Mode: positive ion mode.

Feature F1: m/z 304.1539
Very strong (over 60%): [182.1177 [C10H16NO2+]]
Strong (25 to 60%): [304.1541 [C17H22NO4+ (precursor)]]
Medium (5 to 25%): [82.0653 [C5H8N+] / 105.0336 [C7H5O+ benzoyl] / 150.0915 [C9H12NO+]]
Weak (up to 5%): [91.0542 [C7H7+] / 108.0808 [C7H10N+] / 119.0493 [C8H7O+] / 122.0965 [C8H12N+] / 183.1210]
Interpretation: Level 2: Cocaine | C17H21NO4 | [M+H]+ | COC(=O)C1C(OC(=O)c2ccccc2)CC2CCC1N2C. Compound class: Benzenoids > Benzene and substituted derivatives. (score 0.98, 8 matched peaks). RT 3.1 min.

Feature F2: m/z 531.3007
Very strong (over 60%): [73.0288 [C3H5O2+] / 89.0599 [C4H9O2+]]
Strong (25 to 60%): [117.0548 [C5H9O3+] / 133.0861]
Medium (5 to 25%): [59.0497 [C3H7O+] / 87.0442 [C4H7O2+] / 177.1124]
Weak (up to 5%): [73.0651 / 74.0321 / 90.0631 / 103.0390 / 107.0705 / 117.0909 / 131.0705 / 134.0890 / 161.0809 / 205.1076 / 447.3468]
Interpretation: Composition C23H47O13+; not identified further. Confidence 0.99. RT 3.1 min.

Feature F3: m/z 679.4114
Very strong (over 60%): [89.0599 [C4H9O2+]]
Strong (25 to 60%): [133.0861]
Medium (5 to 25%): [87.0442 [C4H7O2+] / 177.1125]
Weak (up to 5%): [73.0651 / 90.0632 / 103.0391 / 107.0705 / 117.0911 / 131.0704 [C6H11O3+] / 134.0892 / 175.0969]
Interpretation: Composition C30H63O16+; not identified further. Class: Organooxygen compounds. Confidence 0.98. RT 3.2 min.

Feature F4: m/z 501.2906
Very strong (over 60%): [87.0442 [C4H7O2+]]
Medium (5 to 25%): [89.0598 [C4H9O2+] / 133.0861]
Weak (up to 5%): [73.0288 / 88.0476 / 115.0755 / 131.0704 / 177.1123]
Interpretation: Composition C22H45O12+; not identified further. Confidence 0.95. RT 3.2 min.

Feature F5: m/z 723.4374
Very strong (over 60%): [89.0598 [C4H9O2+]]
Strong (25 to 60%): [133.0861]
Medium (5 to 25%): [87.0442 [C4H7O2+] / 131.0704 [C6H11O3+] / 177.1124]
Weak (up to 5%): [73.0651 / 81.0337 / 90.0632 / 95.0495 / 103.0390 / 107.0703 / 113.0597 / 117.0914 / 134.0895 / 175.0968 / 447.3478]
Interpretation: HO-PEG16-OH, OCCOCCOCCOCCOCCOCCOCCOCCOCCOCCOCCOCCOCCOCCOCCOCCO or a close isomer (C32H66O17, [M+H]+). Class: Organooxygen compounds. Confidence 0.95. RT 3.2 min.
Candidates for C32H66O17 [M+H]+, with the chance of each: HO-PEG16-OH, OCCOCCOCCOCCOCCOCCOCCOCCOCCOCCOCCOCCOCCOCCOCCOCCO 0.47; something else 0.53

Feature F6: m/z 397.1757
Very strong (over 60%): [190.0863 [C11H12NO2+] / 351.1707 [C21H23N2O3+]]
Strong (25 to 60%): [397.1761 [C22H25N2O5+ (precursor)]]
Medium (5 to 25%): [91.0543 [C7H7+ benzyl/tropylium] / 117.0699 [C9H9+] / 118.0652 [C8H8N+] / 164.0707 [C9H10NO2+] / 352.1738]
Weak (up to 5%): [89.0598 / 130.0650 [C9H8N+] / 131.0732 / 144.0808 [C10H10N+] / 146.0965 [C10H12N+] / 162.0915 [C10H12NO+] / 191.0896 / 235.1077 [C12H15N2O3+]]
Interpretation: Putatively Benazeprilat (C22H24N2O5, [M+H]+): O=C(O)C(CCc1ccccc1)NC1CCc2ccccc2N(CC(=O)O)C1=O No standard was run, so an isomer is possible. Compound class: Carboxylic acids and derivatives. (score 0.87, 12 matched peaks). RT 3.2 min.

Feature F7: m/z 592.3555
Very strong (over 60%): [89.0598 [C4H9O2+]]
Strong (25 to 60%): [73.0287 [C3H5O2+] / 133.0860]
Medium (5 to 25%): [87.0442 [C4H7O2+] / 117.0546 [C5H9O3+] / 177.1123]
Weak (up to 5%): [59.0496 / 73.0650 / 81.0336 / 83.0493 / 90.0631 / 107.0703 / 131.0705 / 134.0895 / 161.0810 / 175.0969 / 205.1073 [C9H17O5+] / 447.3462]
Interpretation: Likely formula C25H50O14 ([M+NH4]+, ion C25H54NO14+). Class: Carboxylic acids and derivatives. Confidence 0.98. RT 3.2 min.
Candidates for C25H50O14 [M+NH4]+, with the chance of each: O=COCCOCCOCCOCCOCCOCCOCCOCCOCCOCCOCCOCCO (in silico) 0.19; COC(=O)COCCOCCOCCOCCOCCOCCOCCOCCOCCOCCOCCO 0.05; O=C(O)CCOCCOCCOCCOCCOCCOCCOCCOCCOCCOCCOCCO 0.04; something else 0.72

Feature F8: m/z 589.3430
Very strong (over 60%): [87.0442 [C4H7O2+]]
Strong (25 to 60%): [89.0598 [C4H9O2+]]
Medium (5 to 25%): [81.0337 [C5H5O+] / 83.0493 [C5H7O+] / 113.0597 [C6H9O2+] / 115.0754 [C6H11O2+] / 133.0860]
Weak (up to 5%): [71.0494 / 73.0287 [C3H5O2+] / 79.0544 [C6H7+] / 81.0700 / 93.0702 / 95.0492 / 103.0390 / 105.0699 / 131.0706 / 177.1123 / 447.3470]
Interpretation: Composition C26H53O14+; not identified further. Confidence 0.97. RT 3.4 min.

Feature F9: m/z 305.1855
Very strong (over 60%): [180.1019 [C10H14NO2+]]
Strong (25 to 60%): [166.0863 [C9H12NO2+]]
Medium (5 to 25%): [95.0855 [C7H11+] / 108.0808 [C7H10N+] / 124.0758 [C7H10NO+] / 138.0914 [C8H12NO+] / 168.1020 [C9H14NO2+] / 245.1649 [C15H21N2O+] / 305.1857 [C17H25N2O3+ (precursor)]]
Weak (up to 5%): [67.0546 / 110.0965 / 120.0808 / 121.0888 / 122.0969 / 162.0914 / 167.0928 / 181.1054 / 182.1174]
Interpretation: Composition C17H25N2O3+; not identified further. Confidence 0.98. RT 3.4 min.

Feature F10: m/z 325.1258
Very strong (over 60%): [325.1259 [C14H22NaO7+ (precursor)]]
Strong (25 to 60%): [123.0806 [C8H11O+] / 265.1048 [C12H18NaO5+]]
Medium (5 to 25%): [81.0702 [C6H9+] / 87.0442 [C4H7O2+] / 89.0600 [C4H9O2+] / 103.0389 [C4H7O3+] / 182.1182 / 183.1022 [C10H15O3+] / 205.0835 [C10H14NaO3+]]
Weak (up to 5%): [57.0340 [C3H5O+] / 73.0286 [C3H5O2+] / 84.0812 / 95.0858 [C7H11+] / 105.0702 [C8H9+] / 114.0550 / 145.1010 [C11H13+] / 159.1178 [C12H15+]]
Interpretation: Likely formula C14H22O7 ([M+Na]+, ion C14H22NaO7+). Class: Carboxylic acids and derivatives. Confidence 0.96. RT 3.6 min.
Candidates for C14H22O7 [M+Na]+, with the chance of each: (5,6-diacetyloxy-3,4-dimethyloxan-2-yl)methyl acetate, CC(=O)OCC1OC(OC(C)=O)C(OC(C)=O)C(C)C1C 0.19; CC(=O)OCC(OC(C)=O)C1CCC(C(C)OC(C)=O)O1 0.07; (3,6-diacetyloxy-4,5-dimethyloxan-2-yl)methyl acetate, CC(=O)OCC1OC(OC(C)=O)C(C)C(C)C1OC(C)=O 0.06; (3,4-diacetyloxy-5,6-dimethyloxan-2-yl)methyl acetate, CC(=O)OCC1OC(C)C(C)C(OC(C)=O)C1OC(C)=O 0.05; (3,5-diacetyloxy-4,6-dimethyloxan-2-yl)methyl acetate, CC(=O)OCC1OC(C)C(OC(C)=O)C(C)C1OC(C)=O 0.05; something else 0.58

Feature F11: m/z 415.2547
Very strong (over 60%): [89.0598 [C4H9O2+]]
Strong (25 to 60%): [87.0442 [C4H7O2+] / 133.0860]
Medium (5 to 25%): [73.0287 / 115.0755 / 168.1021 / 177.1122]
Weak (up to 5%): [73.0651 / 80.0547 / 81.0702 / 90.0632 / 91.0543 / 95.0494 / 107.0493 / 107.0704 [C4H11O3+] / 131.0702 [C6H11O3+] / 134.0894 / 309.1813]
Interpretation: Formula C18H38O10, ion [M+H]+. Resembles Nonaethylene glycol (OCCOCCOCCOCCOCCOCCOCCOCCOCCO) but not peak for peak; possibly an isomer. (Organooxygen compounds). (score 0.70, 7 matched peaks). RT 3.6 min.

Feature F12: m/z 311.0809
Very strong (over 60%): [156.0116 [C6H6NO2S+] / 156.0770 [C6H10N3O2+] / 311.0808 [C12H15N4O4S+ (precursor)]]
Strong (25 to 60%): [108.0445 [C6H6NO+]]
Medium (5 to 25%): [92.0496 [C6H6N+] / 155.0692 / 218.0235 [C6H8N3O4S+] / 245.1035 [C12H13N4O2+]]
Weak (up to 5%): [65.0390 [C5H5+] / 68.0499 / 110.0602 [C6H8NO+] / 127.0500 [C5H7N2O2+] / 154.0613 [C6H8N3O2+] / 157.0151 / 157.0810 / 173.0586 / 230.0798 / 236.0339]
Interpretation: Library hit: Sulfadimethoxine; C12H14N4O4S; [M+H]+; COc1cc(NS(=O)(=O)c2ccc(N)cc2)nc(OC)n1. The spectrum does not separate it from Sulfadoxine (COc1ncnc(NS(=O)(=O)c2ccc(N)cc2)c1OC). Belongs to Benzenoids / Benzene and substituted derivatives. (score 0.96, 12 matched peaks). RT 3.7 min.

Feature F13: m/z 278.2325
Very strong (over 60%): [278.2327 [C14H32NO4+ (precursor)]]
Strong (25 to 60%): [186.1855 [C11H24NO+]]
Medium (5 to 25%): [88.0758 [C4H10NO+] / 230.2117 [C13H28NO2+]]
Weak (up to 5%): [56.0500 [C3H6N+] / 57.0704 / 58.0657 [C3H8N+] / 71.0859 / 74.0604 [C3H8NO+] / 86.0602 [C4H8NO+] / 89.0598 / 103.0390 [C4H7O3+] / 104.0707 [C4H10NO2+] / 132.1021 [C6H14NO2+] / 162.1128 / 166.1075 [C6H16NO4+] / 187.1887 / 260.2225 [C14H30NO3+]]
Interpretation: Composition C14H32NO4+; not identified further. Class: Organonitrogen compounds. Confidence 0.97. RT 3.7 min.

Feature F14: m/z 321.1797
Very strong (over 60%): [150.0916 [C9H12NO+] / 168.1021 [C9H14NO2+]]
Strong (25 to 60%): [108.0809 [C7H10N+] / 126.0915 [C7H12NO+] / 178.0865 [C10H12NO2+] / 275.1756 [C16H23N2O2+] / 303.1706 [C17H23N2O3+]]
Medium (5 to 25%): [55.0548 [C4H7+] / 83.0857 [C6H11+] / 89.0598 / 136.0759 [C8H10NO+] / 196.0969 [C10H14NO3+] / 215.1281 [C11H19O4+] / 230.2118 / 233.1647 [C14H21N2O+] / 293.1860 [C16H25N2O3+] / 321.1813 [C17H25N2O4+ (precursor)]]
Weak (up to 5%): [285.1594 [C17H21N2O2+]]
Interpretation: Likely formula C17H24N2O4 ([M+H]+, ion C17H25N2O4+). Confidence 0.92. RT 3.7 min.

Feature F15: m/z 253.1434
Very strong (over 60%): [193.1226 [C12H17O2+]]
Medium (5 to 25%): [67.0547 [C5H7+] / 89.0599 / 91.0543 [C7H7+] / 105.0700 [C8H9+] / 117.0700 [C9H9+] / 119.0857 [C9H11+] / 121.1011 [C9H13+] / 129.0699 [C10H9+] / 131.0856 [C10H11+] / 133.1013 / 142.0777 / 145.1017 [C11H13+] / 147.0807 [C10H11O+] / 157.1013 [C12H13+] / 163.1118 [C11H15O+] / 175.1119 [C12H15O+] / 194.1263]
Interpretation: Likely formula C14H20O4 ([M+H]+, ion C14H21O4+). Confidence 0.92. RT 3.7 min.
Candidates for C14H20O4 [M+H]+, with the chance of each: CC(=O)OCCC12CCCCC13C=COC(C2)O3 0.42; CC(=O)OC1C=C2CCC3(CC2CC1)OCCO3 0.05; something else 0.53

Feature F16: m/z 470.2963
Very strong (over 60%): [215.1282 [C11H19O4+]]
Strong (25 to 60%): [89.0599 [C4H9O2+]]
Medium (5 to 25%): [73.0288 [C3H5O2+] / 79.0545 [C6H7+] / 83.0493 [C5H7O+] / 87.0444 [C4H7O2+] / 125.0966 [C8H13O+] / 133.0862 / 259.1549 / 303.1807 / 345.1454 / 435.2635]
Weak (up to 5%): [80.0548 / 81.0337 / 97.1013 [C7H13+] / 99.0442 / 131.0860 [C10H11+] / 216.1314]
Interpretation: Likely formula C21H40O10 ([M+NH4]+, ion C21H44NO10+). Confidence 0.91. RT 3.9 min.
Candidates for C21H40O10 [M+NH4]+, with the chance of each: O=C(O)CCCCCCCC(=O)OCCOCCOCCOCCOCCOCCO (in silico) 0.19; something else 0.81

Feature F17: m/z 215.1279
Very strong (over 60%): [215.1281 [C11H19O4+ (precursor)]]
Strong (25 to 60%): [97.1013 [C7H13+]]
Medium (5 to 25%): [55.0548 [C4H7+] / 83.0857 [C6H11+] / 107.0856 [C8H11+] / 125.0962 [C8H13O+]]
Weak (up to 5%): [67.0546 [C5H7+] / 69.0338 [C4H5O+] / 69.0703 [C5H9+] / 79.0544 [C6H7+] / 81.0701 [C6H9+] / 83.0493 [C5H7O+] / 93.0702 [C7H9+] / 98.1046 / 109.1011 [C8H13+] / 135.0804 [C9H11O+] / 189.1124 [C9H17O4+] / 197.1170 [C11H17O3+]]
Interpretation: Composition C11H19O4+; not identified further. Confidence 1.00. May be an in-source fragment of F16. RT 4.0 min.

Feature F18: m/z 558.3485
Very strong (over 60%): [215.1281 [C11H19O4+]]
Medium (5 to 25%): [89.0598 [C4H9O2+] / 97.1012 [C7H13+] / 125.0962 [C8H13O+] / 133.0860 / 216.1314 / 259.1541 [C13H23O5+] / 303.1800 [C15H27O6+]]
Weak (up to 5%): [79.0545 / 83.0857 / 87.0442 / 99.0440 / 107.0855 / 177.1122 / 197.1173 / 241.1432 / 347.2068 / 523.3113]
Interpretation: Likely formula C25H48O12 ([M+NH4]+, ion C25H52NO12+). Confidence 0.99. RT 4.0 min.
Candidates for C25H48O12 [M+NH4]+, with the chance of each: O=C(O)CCCCCCCC(=O)OCCOCCOCCOCCOCCOCCOCCOCCO (in silico) 0.13; O=C(CCCCCCCC(=O)OCCOCCOCCOCCO)OCCOCCOCCOCCO (in silico) 0.09; something else 0.78

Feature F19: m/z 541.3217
Very strong (over 60%): [215.1281 [C11H19O4+]]
Medium (5 to 25%): [89.0598 [C4H9O2+] / 97.1013 [C7H13+] / 125.0962 [C8H13O+] / 133.0861 / 216.1314 / 259.1541 [C13H23O5+] / 303.1801 [C15H27O6+]]
Weak (up to 5%): [55.0547 / 67.0547 / 73.0287 / 79.0545 / 81.0337 / 83.0493 / 87.0442 / 99.0441 / 107.0856 / 197.1174]
Interpretation: Likely formula C25H48O12 ([M+H]+, ion C25H49O12+). Confidence 0.96. RT 4.0 min.
Candidates for C25H48O12 [M+H]+, with the chance of each: O=C(CCCCCCCC(=O)OCCOCCOCCOCCO)OCCOCCOCCOCCO (in silico) 0.09; O=C(O)CCCCCCCC(=O)OCCOCCOCCOCCOCCOCCOCCOCCO (in silico) 0.07; something else 0.84

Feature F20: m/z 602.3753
Very strong (over 60%): [215.1281 [C11H19O4+]]
Medium (5 to 25%): [89.0598 [C4H9O2+] / 97.1012 [C7H13+] / 125.0962 [C8H13O+] / 133.0860 / 216.1314 / 259.1540 [C13H23O5+] / 303.1800 [C15H27O6+]]
Weak (up to 5%): [67.0546 / 79.0545 / 81.0337 / 83.0493 / 87.0442 / 99.0441 / 107.0856 / 177.1123 / 197.1173 / 347.2067]
Interpretation: Likely formula C27H52O13 ([M+NH4]+, ion C27H56NO13+). Confidence 0.98. RT 4.1 min.
Candidates for C27H52O13 [M+NH4]+, with the chance of each: O=C(O)CCCCCCCC(=O)OCCOCCOCCOCCOCCOCCOCCOCCOCCO (in silico) 0.15; O=C(CCCCCCCC(=O)OCCOCCOCCOCCOCCO)OCCOCCOCCOCCO (in silico) 0.07; something else 0.78

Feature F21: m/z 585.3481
Very strong (over 60%): [215.1281 [C11H19O4+]]
Strong (25 to 60%): [89.0598 [C4H9O2+]]
Medium (5 to 25%): [79.0545 [C6H7+] / 81.0337 [C5H5O+] / 97.1013 [C7H13+] / 125.0962 [C8H13O+] / 133.0860 / 216.1315 / 259.1540 [C13H23O5+] / 303.1800 [C15H27O6+]]
Weak (up to 5%): [55.0548 / 67.0546 / 73.0287 / 83.0493 [C5H7O+] / 87.0441 [C4H7O2+] / 99.0441 [C5H7O2+] / 107.0856 / 197.1173]
Interpretation: Composition C27H53O13+; not identified further. Confidence 0.94. RT 4.1 min.

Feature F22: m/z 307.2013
Very strong (over 60%): [182.1175 [C10H16NO2+]]
Strong (25 to 60%): [122.0964 [C8H12N+]]
Medium (5 to 25%): [83.0856 [C6H11+] / 126.0913 [C7H12NO+] / 164.1070 [C10H14NO+] / 247.1804 [C15H23N2O+] / 307.2012 [C17H27N2O3+ (precursor)]]
Weak (up to 5%): [55.0547 / 123.0995 / 183.1210 / 248.1838 / 289.1907]
Interpretation: Tentative composition C17H27N2O3+. Confidence 0.51. RT 4.1 min.

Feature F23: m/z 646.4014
Very strong (over 60%): [215.1280 [C11H19O4+]]
Strong (25 to 60%): [89.0598 [C4H9O2+]]
Medium (5 to 25%): [81.0337 [C5H5O+] / 97.1012 [C7H13+] / 125.0961 [C8H13O+] / 133.0860 / 216.1315 / 259.1540 [C13H23O5+] / 303.1799 [C15H27O6+]]
Weak (up to 5%): [79.0544 [C6H7+] / 81.0700 / 83.0492 [C5H7O+] / 87.0441 / 99.0441 / 107.0855 / 177.1125 / 197.1173 / 347.2069]
Interpretation: Likely formula C29H56O14 ([M+NH4]+, ion C29H60NO14+). Confidence 0.97. RT 4.1 min.
Candidates for C29H56O14 [M+NH4]+, with the chance of each: O=C(O)CCCCCCCC(=O)OCCOCCOCCOCCOCCOCCOCCOCCOCCOCCO (in silico) 0.16; something else 0.84

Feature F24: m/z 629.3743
Very strong (over 60%): [215.1281 [C11H19O4+]]
Strong (25 to 60%): [89.0598 [C4H9O2+]]
Medium (5 to 25%): [55.0548 [C4H7+] / 67.0546 [C5H7+] / 79.0545 [C6H7+] / 81.0337 [C5H5O+] / 81.0701 [C6H9+] / 83.0493 [C5H7O+] / 87.0442 [C4H7O2+] / 91.0544 [C7H7+] / 93.0699 [C7H9+] / 95.0492 [C6H7O+] / 97.1013 [C7H13+] / 105.0700 [C8H9+] / 125.0962 [C8H13O+] / 133.0860 / 259.1540 [C13H23O5+] / 303.1802 [C15H27O6+]]
Interpretation: Composition C29H57O14+; not identified further. Confidence 0.95. RT 4.1 min.

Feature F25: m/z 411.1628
Very strong (over 60%): [199.1330 [C11H19O3+] / 351.1420 [C16H24NaO7+] / 411.1629 [C18H28NaO9+ (precursor)]]
Strong (25 to 60%): [131.0856 [C10H11+] / 149.0963 [C10H13O+] / 291.1204 [C14H20NaO5+]]
Medium (5 to 25%): [73.0288 [C3H5O2+] / 79.0545 [C6H7+] / 89.0598 [C4H9O2+] / 91.0542 [C7H7+] / 95.0493 [C6H7O+] / 105.0699 [C8H9+] / 107.0856 [C8H11+] / 133.0861 / 200.1363 / 231.0997 [C12H16NaO3+] / 352.1464]
Weak (up to 5%): [102.0676]
Interpretation: Likely formula C18H28O9 ([M+Na]+, ion C18H28NaO9+). Confidence 0.97. RT 4.1 min.
Candidates for C18H28O9 [M+Na]+, with the chance of each: CC(=O)OCC(OC(C)=O)C1(C)CCC(C(C)(COC(C)=O)OC(C)=O)O1 0.09; CC(=O)OCC(C)C(OC(C)=O)C1OC(OC(C)=O)CC(OC(C)=O)C1C 0.03; something else 0.88

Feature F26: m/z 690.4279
Very strong (over 60%): [215.1280 [C11H19O4+]]
Strong (25 to 60%): [89.0598 [C4H9O2+]]
Medium (5 to 25%): [79.0544 [C6H7+] / 81.0336 [C5H5O+] / 83.0493 [C5H7O+] / 87.0441 [C4H7O2+] / 97.1012 [C7H13+] / 125.0961 [C8H13O+] / 133.0860 / 216.1315 / 259.1540 [C13H23O5+] / 303.1798 [C15H27O6+]]
Weak (up to 5%): [91.0542 / 95.0492 [C6H7O+] / 99.0441 / 105.0699 / 107.0856 / 177.1121]
Interpretation: Likely formula C31H60O15 ([M+NH4]+, ion C31H64NO15+). Confidence 0.94. RT 4.1 min.
Candidates for C31H60O15 [M+NH4]+, with the chance of each: O=C(O)CCCCCCCC(=O)OCCOCCOCCOCCOCCOCCOCCOCCOCCOCCOCCO (in silico) 0.20; something else 0.80

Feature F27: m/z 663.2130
Very strong (over 60%): [79.0545 [C6H7+] / 81.0337 [C5H5O+] / 83.0493 [C5H7O+]]
Strong (25 to 60%): [67.0546 [C5H7+] / 81.0701 [C6H9+] / 89.0598 [C4H9O2+] / 91.0543 [C7H7+] / 93.0700 [C7H9+] / 95.0492 [C6H7O+] / 97.0649 [C6H9O+] / 105.0700 [C8H9+] / 107.0492 [C7H7O+] / 131.0856 [C10H11+]]
Medium (5 to 25%): [55.0548 [C4H7+] / 95.0856 [C7H11+] / 117.0700 [C9H9+] / 119.0857 [C9H11+] / 123.0805 [C8H11O+]]
Interpretation: Formula C28H38O18 ([M+H]+), rings plus double bonds: 10. No structure assigned. RT 4.1 min.

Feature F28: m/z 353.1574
Very strong (over 60%): [73.0287 [C3H5O2+] / 89.0598 [C4H9O2+] / 293.1357 [C14H22NaO5+] / 353.1574 [C16H26NaO7+ (precursor)]]
Strong (25 to 60%): [80.0546 / 93.0700 [C7H9+] / 133.0861]
Medium (5 to 25%): [58.0418 / 71.0494 [C4H7O+] / 81.0700 [C6H9+] / 87.0441 [C4H7O2+] / 91.0542 [C7H7+] / 102.0677 / 124.0807 / 133.1011 / 151.1120 [C10H15O+] / 177.1123 / 233.1155 [C12H18NaO3+]]
Interpretation: Likely formula C16H26O7 ([M+Na]+, ion C16H26NaO7+). Confidence 0.97. RT 4.2 min.

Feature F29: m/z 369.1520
Very strong (over 60%): [369.1515 [C16H26NaO8+ (precursor)]]
Strong (25 to 60%): [107.0856 [C8H11+] / 149.0964 [C10H13O+] / 249.1097 [C12H18NaO4+] / 309.1308 [C14H22NaO6+]]
Medium (5 to 25%): [73.0287 [C3H5O2+] / 89.0597 [C4H9O2+] / 105.0698 [C8H9+] / 121.1012 [C9H13+] / 167.1067 [C10H15O2+] / 189.0887 [C10H14NaO2+]]
Weak (up to 5%): [79.0543 [C6H7+] / 87.0441 [C4H7O2+] / 93.0698 [C7H9+] / 131.0852 [C10H11+] / 133.0857 / 227.1275 [C12H19O4+] / 310.1339]
Interpretation: Likely formula C16H26O8 ([M+Na]+, ion C16H26NaO8+). Confidence 0.95. RT 4.2 min.

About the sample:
Source: Homo sapiens
Instrument: Q Exactive
Extract: 50% methanol
Swab type: S1
Method: C18 RP-UHPLC Q Exactive positive
Material: feces
Study: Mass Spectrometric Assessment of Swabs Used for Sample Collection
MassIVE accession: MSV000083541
